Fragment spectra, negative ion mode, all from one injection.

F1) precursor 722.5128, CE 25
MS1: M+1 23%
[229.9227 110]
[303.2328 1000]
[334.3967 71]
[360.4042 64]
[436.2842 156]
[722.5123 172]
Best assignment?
Ion C41H73NO7P-, likely [M-H]- of C41H74NO7P; structure open. Class: Glycerophospholipids. Retention time: 9.6 min.
Peak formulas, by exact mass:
303.2328 C20H31O2-
436.2842 C21H43NO6P-
722.5123 C41H73NO7P- precursor

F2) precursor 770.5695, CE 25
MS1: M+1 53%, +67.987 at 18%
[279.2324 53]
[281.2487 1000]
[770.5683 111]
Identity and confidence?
Ion C43H81NO8P-, likely [M-H]- of C43H82NO8P; structure open. Class: Glycerophospholipids. Retention time: 9.7 min.
Peak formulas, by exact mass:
279.2324 C18H31O2-
281.2487 C18H33O2-
770.5683 C43H81NO8P- precursor
Chance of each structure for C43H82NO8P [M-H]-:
0.14 PE-NMe2(18:1(11Z)/18:1(9Z)), CCCCCCC=CCCCCCCCCCC(=O)OCC(COP(=O)(O)OCCN(C)C)OC(=O)CCCCCCCC=CCCCCCCCC
0.86 not listed

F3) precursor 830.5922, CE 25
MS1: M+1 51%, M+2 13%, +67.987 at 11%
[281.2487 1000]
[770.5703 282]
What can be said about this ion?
Level 3: PC 18:1_18:1 | C44H84NO8P | [M+HCOO]-. Retention time: 9.7 min.
Peak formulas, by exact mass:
281.2487 C18H33O2-
770.5703 C43H81NO8P- loss of C2H4O2

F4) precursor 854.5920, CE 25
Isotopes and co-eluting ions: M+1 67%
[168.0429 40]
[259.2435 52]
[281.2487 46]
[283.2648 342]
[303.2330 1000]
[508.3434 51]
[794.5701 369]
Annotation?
phosphatidylcholine; PC 18:0_20:4; C46H84NO8P; [M+HCOO]-. Retention time: 9.7 min.
Peak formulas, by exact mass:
168.0429 C4H11NO4P-
259.2435 C19H31-
281.2487 C18H33O2-
283.2648 C18H35O2-
303.2330 C20H31O2-
794.5701 C45H81NO8P- loss of C2H4O2

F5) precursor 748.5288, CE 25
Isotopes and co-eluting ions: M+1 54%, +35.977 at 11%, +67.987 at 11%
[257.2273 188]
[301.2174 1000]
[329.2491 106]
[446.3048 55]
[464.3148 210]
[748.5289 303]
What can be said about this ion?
Ion C43H75NO7P-, likely [M-H]- of C43H76NO7P; structure open. Class: Glycerophospholipids. Retention time: 9.7 min.
Peak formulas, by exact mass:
257.2273 C19H29-
301.2174 C20H29O2-
329.2491 C22H33O2-
446.3048 C23H45NO5P-
464.3148 C23H47NO6P-
748.5289 C43H75NO7P- precursor

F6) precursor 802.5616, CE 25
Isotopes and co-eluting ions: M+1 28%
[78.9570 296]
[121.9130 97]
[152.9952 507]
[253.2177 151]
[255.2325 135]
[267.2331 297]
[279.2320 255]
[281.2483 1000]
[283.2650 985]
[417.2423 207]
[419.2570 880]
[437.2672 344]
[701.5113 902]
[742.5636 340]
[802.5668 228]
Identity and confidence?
Ion C43H81NO10P-, likely [M-H]- of C43H82NO10P; structure open. Class: Glycerophospholipids. Retention time: 9.7 min.
Peak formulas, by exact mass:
152.9952 C3H6O5P-
253.2177 C16H29O2-
255.2325 C16H31O2-
267.2331 C17H31O2-
279.2320 C18H31O2-
281.2483 C18H33O2-
283.2650 C18H35O2-
417.2423 C28H33O3-
419.2570 C21H40O6P-
437.2672 C21H42O7P-
701.5113 C39H74O8P-
802.5668 C43H81NO10P- precursor
Chance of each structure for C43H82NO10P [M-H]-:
0.30 CCCCCCCCC=CCCCCCCCC(=O)OC(COC(=O)CCCCCCCCCCCCCCCCC)COP(=O)(O)OCCNCC(=O)O
0.04 CCCCCCCCC=CCCCCCCCC(=O)OC(COC(=O)CCCCCCCCCCCCCCCCC)COP(=O)(O)OCC(NC)C(=O)O
0.03 PT(18:0/18:1(9Z)), CCCCCCCCC=CCCCCCCCC(=O)OC(COC(=O)CCCCCCCCCCCCCCCCC)COP(=O)(O)OC(C)C(N)C(=O)O
0.63 not listed

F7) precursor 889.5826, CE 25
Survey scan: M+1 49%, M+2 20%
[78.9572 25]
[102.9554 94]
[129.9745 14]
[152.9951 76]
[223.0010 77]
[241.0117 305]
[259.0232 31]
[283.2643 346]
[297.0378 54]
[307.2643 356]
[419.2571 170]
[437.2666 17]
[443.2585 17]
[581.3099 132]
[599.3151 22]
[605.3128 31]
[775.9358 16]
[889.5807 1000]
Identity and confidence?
Lipid: PI 18:0_20:2 (C47H87O13P, [M-H]-). Retention time: 9.6 min.
Peak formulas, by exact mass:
152.9951 C3H6O5P-
223.0010 C6H8O7P-
241.0117 C6H10O8P-
259.0232 C6H12O9P-
283.2643 C18H35O2-
297.0378 C9H14O9P-
307.2643 C20H35O2-
419.2571 C21H40O6P-
437.2666 C21H42O7P-
443.2585 C30H35O3-
581.3099 C27H50O11P-
889.5807 C47H86O13P- precursor

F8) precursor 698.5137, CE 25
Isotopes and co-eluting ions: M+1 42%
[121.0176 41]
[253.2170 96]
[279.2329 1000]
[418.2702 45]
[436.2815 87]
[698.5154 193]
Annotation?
Ion C39H73NO7P-, likely [M-H]- of C39H74NO7P; structure open. Class: Glycerophospholipids. Retention time: 9.7 min.
Peak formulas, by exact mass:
253.2170 C16H29O2-
279.2329 C18H31O2-
698.5154 C39H73NO7P- precursor

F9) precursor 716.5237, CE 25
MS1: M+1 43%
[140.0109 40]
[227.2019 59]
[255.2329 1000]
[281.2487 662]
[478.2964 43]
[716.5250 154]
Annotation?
Fragments are those of a phosphatidylethanolamine. Mass fits PE 16:0_18:1, C39H76NO8P, as [M-H]-. Retention time: 9.7 min.
Peak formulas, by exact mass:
140.0109 C2H7NO4P-
227.2019 C14H27O2-
255.2329 C16H31O2-
281.2487 C18H33O2-
716.5250 C39H75NO8P- precursor

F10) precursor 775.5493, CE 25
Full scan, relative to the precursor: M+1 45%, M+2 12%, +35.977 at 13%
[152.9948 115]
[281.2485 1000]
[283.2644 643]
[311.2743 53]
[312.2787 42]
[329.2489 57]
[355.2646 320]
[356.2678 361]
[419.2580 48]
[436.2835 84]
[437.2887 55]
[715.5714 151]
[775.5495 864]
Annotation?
[M-H]- of PG 18:0_18:1, C42H81O10P (rule-based lipid annotation). Chain lengths come from the fragments; sn-positions and double-bond positions are open. Retention time: 9.6 min.
Peak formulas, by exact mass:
281.2485 C18H33O2-
283.2644 C18H35O2-
311.2743 C23H35-
329.2489 C22H33O2-
355.2646 C24H35O2-
419.2580 C28H35O3-
775.5495 C42H80O10P- precursor

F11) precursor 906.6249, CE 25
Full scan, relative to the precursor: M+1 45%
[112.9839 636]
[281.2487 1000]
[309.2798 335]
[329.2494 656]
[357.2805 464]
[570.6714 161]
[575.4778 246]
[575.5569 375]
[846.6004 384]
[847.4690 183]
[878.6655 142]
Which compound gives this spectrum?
Level 3: PC 42:6 | C50H88NO8P | [M+HCOO]-. Retention time: 9.7 min.
Peak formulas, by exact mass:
281.2487 C18H33O2-
309.2798 C20H37O2-
329.2494 C22H33O2-
357.2805 C24H37O2-
575.5569 C42H71-
846.6004 C49H85NO8P- loss of C2H4O2

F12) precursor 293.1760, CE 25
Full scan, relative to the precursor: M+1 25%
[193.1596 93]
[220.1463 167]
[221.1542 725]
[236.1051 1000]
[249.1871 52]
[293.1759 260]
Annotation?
Ion C17H25O4-, likely [M-H]- of C17H26O4; structure open. Retention time: 9.6 min.
Peak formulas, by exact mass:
193.1596 C13H21O-
220.1463 C14H20O2-•
221.1542 C14H21O2- loss of C3H4O2
236.1051 C13H16O4-•
293.1759 C17H25O4- precursor
Chance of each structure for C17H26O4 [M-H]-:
0.36 CC(C)(C)C1=CC(O)(CCC(=O)O)C=C(C(C)(C)C)C1=O
0.04 CCOC(=O)C1=CC(O)(C(C)(C)C)C(=O)C(C(C)(C)C)=C1
0.04 (3,5-ditert-butyl-4-hydroxyphenyl) 3-hydroxypropanoate, CC(C)(C)c1cc(OC(=O)CCO)cc(C(C)(C)C)c1O
0.56 not listed

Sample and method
MS platform: Thermo Q Exactive Orbitrap
Run type: pooled QC
Method: negative ion mode
Sample: material: Renal cancer cells (RCC4); sample source: Renal cancer cells (RCC4) Factor Value[Ion; chromatography: Reversed phase; ACQUITY UPLC CSH C18 (150 x 2.1mm,1.7um)
Title: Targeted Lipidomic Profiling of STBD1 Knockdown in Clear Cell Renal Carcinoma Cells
